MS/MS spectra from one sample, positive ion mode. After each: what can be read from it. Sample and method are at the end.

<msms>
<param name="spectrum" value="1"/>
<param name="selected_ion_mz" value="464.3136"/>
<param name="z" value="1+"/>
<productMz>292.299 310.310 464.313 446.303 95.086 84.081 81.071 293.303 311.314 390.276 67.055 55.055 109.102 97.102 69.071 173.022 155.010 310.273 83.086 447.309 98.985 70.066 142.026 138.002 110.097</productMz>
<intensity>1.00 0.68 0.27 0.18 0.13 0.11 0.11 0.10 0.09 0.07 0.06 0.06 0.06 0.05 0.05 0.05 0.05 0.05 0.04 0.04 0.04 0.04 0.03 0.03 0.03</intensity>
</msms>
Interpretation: Likely formula C23H46NO6P ([M+H]+, ion C23H47NO6P+). Estimated probability 0.98. Retention 6.5 min.
Chance of each structure for C23H46NO6P [M+H]+: 0.13 CCCCCC=CCC=CCCCCCCCCNCCOP(=O)(O)OCC(O)CO (in silico); 0.87 not listed

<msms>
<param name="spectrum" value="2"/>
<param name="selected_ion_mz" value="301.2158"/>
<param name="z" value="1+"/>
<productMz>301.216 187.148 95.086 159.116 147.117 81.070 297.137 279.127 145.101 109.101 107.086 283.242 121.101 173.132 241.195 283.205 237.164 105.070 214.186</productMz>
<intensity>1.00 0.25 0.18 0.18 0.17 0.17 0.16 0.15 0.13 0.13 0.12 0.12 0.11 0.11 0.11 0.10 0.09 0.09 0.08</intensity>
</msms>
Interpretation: Ion formula C20H29O2+; adduct and structure open. Estimated probability 1.00. Retention 5.3 min.
Chance of each structure for C20H28O2 [M+H]+: 0.30 Etynodiol, C#CC1(O)CCC2C3CCC4=CC(O)CCC4C3CCC21C; 0.70 not listed

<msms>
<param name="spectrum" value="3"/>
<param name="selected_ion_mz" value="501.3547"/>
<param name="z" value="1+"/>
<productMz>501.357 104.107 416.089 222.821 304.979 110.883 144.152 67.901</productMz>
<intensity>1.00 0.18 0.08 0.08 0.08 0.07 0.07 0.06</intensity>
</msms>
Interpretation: No annotation. Retention 6.4 min.

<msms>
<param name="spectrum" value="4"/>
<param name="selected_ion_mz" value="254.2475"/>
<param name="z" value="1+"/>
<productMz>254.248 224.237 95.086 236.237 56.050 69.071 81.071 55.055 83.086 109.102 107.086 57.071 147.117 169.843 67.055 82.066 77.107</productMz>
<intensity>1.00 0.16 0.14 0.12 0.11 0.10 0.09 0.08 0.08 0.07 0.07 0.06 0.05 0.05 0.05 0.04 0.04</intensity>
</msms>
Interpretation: Ion formula C16H32NO+; adduct and structure open. Estimated probability 1.00. Retention 5.3 min.

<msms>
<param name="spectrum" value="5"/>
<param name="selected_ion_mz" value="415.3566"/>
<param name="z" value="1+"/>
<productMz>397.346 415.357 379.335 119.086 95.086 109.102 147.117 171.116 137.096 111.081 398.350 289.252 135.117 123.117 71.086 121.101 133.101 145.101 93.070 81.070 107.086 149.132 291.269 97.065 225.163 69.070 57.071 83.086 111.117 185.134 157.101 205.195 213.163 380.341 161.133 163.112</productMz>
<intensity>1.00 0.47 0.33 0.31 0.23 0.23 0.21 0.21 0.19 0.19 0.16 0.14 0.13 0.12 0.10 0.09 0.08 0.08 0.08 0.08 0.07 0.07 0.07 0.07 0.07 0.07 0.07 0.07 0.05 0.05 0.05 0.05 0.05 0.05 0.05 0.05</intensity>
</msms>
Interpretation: Likely formula C28H46O2 ([M+H]+, ion C28H47O2+). Likely class: Steroids and steroid derivatives. Estimated probability 0.88. Retention 8.8 min.

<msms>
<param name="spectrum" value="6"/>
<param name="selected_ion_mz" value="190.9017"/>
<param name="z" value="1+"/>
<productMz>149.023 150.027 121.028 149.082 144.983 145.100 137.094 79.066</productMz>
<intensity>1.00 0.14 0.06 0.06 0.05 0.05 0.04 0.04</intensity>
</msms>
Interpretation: No annotation. Retention 9.0 min.

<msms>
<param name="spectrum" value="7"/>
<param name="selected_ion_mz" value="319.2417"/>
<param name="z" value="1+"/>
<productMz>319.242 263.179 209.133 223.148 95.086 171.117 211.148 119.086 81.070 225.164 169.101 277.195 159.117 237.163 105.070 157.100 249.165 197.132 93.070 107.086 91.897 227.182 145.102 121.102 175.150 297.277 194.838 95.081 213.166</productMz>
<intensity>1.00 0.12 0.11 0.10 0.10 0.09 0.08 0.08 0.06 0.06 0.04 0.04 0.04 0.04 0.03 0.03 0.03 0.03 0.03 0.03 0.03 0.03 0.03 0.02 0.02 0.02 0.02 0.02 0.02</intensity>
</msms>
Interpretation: Ion formula C24H31+; adduct and structure open. Estimated probability 0.90. Retention 5.4 min.

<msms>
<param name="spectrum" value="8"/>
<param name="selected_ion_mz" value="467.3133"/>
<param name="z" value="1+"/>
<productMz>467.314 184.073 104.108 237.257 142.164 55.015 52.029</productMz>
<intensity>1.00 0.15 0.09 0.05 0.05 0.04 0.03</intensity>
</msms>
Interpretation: No confident match or formula. Retention 5.7 min.

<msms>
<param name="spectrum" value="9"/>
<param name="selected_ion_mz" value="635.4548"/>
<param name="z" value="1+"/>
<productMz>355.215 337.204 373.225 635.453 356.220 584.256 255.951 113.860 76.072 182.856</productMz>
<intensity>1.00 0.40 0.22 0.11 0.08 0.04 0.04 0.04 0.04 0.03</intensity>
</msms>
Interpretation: Unassigned. Retention 7.2 min.

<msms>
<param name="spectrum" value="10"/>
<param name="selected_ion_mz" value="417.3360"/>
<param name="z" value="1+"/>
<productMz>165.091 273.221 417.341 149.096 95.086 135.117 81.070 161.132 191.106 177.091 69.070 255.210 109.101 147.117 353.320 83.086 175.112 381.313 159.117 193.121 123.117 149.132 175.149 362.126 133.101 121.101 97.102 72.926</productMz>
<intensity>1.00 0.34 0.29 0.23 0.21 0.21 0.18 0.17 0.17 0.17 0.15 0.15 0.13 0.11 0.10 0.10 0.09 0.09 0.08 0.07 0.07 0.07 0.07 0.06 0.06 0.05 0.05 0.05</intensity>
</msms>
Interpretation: Ion formula C27H45O3+; adduct and structure open. Estimated probability 0.99. Retention 6.5 min.
Chance of each structure for C27H44O3 [M+H]+: 0.30 CC(=O)CCC(C)CCCC(C)CCCC1(C)CCc2c(C)c(O)c(C)c(C)c2O1; 0.07 Cc1c(C)c2c(c(C)c1O)CCC(C)(CC(C)CC(=O)CC(C)CCCC(C)C)O2; 0.63 not listed

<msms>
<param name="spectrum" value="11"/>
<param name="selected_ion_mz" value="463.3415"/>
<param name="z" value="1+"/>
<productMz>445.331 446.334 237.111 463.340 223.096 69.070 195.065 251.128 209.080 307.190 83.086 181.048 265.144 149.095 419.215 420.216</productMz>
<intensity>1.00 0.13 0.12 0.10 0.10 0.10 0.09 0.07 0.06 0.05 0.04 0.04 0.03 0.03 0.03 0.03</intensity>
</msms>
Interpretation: Ion formula probably C28H47O5+. Estimated probability 0.66. Retention 5.8 min.

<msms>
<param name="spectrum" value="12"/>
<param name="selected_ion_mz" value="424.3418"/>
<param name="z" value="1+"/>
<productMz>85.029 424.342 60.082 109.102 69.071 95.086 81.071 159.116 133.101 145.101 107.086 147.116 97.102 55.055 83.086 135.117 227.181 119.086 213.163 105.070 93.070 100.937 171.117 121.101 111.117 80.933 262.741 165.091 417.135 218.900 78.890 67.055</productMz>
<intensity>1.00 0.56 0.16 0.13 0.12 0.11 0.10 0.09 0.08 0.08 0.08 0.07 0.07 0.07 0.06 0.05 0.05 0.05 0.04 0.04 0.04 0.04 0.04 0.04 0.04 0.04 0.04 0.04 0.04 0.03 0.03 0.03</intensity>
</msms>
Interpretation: Ion formula C25H46NO4+; adduct and structure open. Likely class: Fatty Acyls. Estimated probability 1.00. Retention 6.4 min.

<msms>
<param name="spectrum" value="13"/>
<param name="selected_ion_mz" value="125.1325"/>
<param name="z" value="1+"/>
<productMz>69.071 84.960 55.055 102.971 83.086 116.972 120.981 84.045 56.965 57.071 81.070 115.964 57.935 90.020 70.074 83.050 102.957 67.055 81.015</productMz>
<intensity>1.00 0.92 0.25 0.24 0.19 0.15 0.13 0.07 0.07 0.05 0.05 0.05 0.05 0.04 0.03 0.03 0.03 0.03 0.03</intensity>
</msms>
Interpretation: Ion formula C9H17+; adduct and structure open. Estimated probability 0.99. Retention 7.1 min.

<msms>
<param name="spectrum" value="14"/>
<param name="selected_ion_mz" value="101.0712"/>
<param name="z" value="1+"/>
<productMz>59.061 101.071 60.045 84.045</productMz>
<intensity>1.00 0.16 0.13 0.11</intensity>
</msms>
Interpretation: Likely formula C4H8N2O ([M+H]+, ion C4H9N2O+). Likely class: Carboxylic acids and derivatives. Estimated probability 0.91. Retention 11.8 min.

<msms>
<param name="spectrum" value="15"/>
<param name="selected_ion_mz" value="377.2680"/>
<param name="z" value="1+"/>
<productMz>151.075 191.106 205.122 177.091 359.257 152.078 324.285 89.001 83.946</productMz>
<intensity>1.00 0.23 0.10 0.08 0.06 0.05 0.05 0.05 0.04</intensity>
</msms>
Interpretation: Ion formula C23H37O4+; adduct and structure open. Estimated probability 0.96. Retention 6.8 min.

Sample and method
Sample origin: Rattus norvegicus
Acquired on: Q Exactive
Method: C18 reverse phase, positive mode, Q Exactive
Sleep: sleep deprivation
Material: feces
Treatment: control diet
Latitude and longitude as deposited: 42.06 N, 87.67 W
Extract: methanol-water methanol-water (1:1)
Strain: Sprague Dawley
Time: time point 3
Project: ONR Primary - Stool and Plasma
Accession: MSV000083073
